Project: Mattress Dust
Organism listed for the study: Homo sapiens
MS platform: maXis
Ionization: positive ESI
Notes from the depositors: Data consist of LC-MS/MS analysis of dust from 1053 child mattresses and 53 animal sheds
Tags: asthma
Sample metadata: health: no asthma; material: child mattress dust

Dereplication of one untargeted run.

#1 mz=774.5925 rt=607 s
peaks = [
    (774.595, 58, "C39H84NO13+ precursor"),
    (758.569, 15, "C38H80NO13+ (CH4 lost)"),
    (757.564, 25, "C39H81O13+ (NH3 lost)"),
    (677.478, 18),
    (343.318, 17, "C21H43O3+"),
    (299.293, 14, "C19H39O2+"),
    (221.136, 17, "C10H21O5+"),
    (211.240, 18, "C15H31+"),
    (177.111, 71),
    (133.085, 100, "C6H13O3+")
]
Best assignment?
Likely formula C39H80O13 ([M+NH4]+, ion C39H84NO13+).
Chance of each structure for C39H80O13 [M+NH4]+: CCCCCCCCCCCCCCCOCCOCCOCCOCCOCCOCCOCCOCCOCCOCCOCCOCCO 0.43; not listed 0.57

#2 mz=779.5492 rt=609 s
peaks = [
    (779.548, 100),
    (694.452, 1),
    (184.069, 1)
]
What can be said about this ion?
The ion is C39H80NaO13+. This ion alone may not settle the call.

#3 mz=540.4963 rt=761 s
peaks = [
    (504.482, 6, "C33H62NO2+ (2 H2O lost)"),
    (282.275, 6),
    (268.264, 19, "C17H34NO+"),
    (264.264, 10),
    (252.264, 7),
    (251.255, 21),
    (250.252, 100, "C17H32N+"),
    (238.250, 30, "C16H32N+"),
    (236.239, 5, "C16H30N+"),
    (135.112, 5)
]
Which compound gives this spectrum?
The ion is C33H66NO4+.

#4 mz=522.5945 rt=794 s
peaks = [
    (522.594, 100, "C36H76N+ precursor"),
    (520.571, 5),
    (298.345, 6, "C20H44N+"),
    (270.313, 4, "C18H40N+")
]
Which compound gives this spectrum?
The ion is C36H76N+.
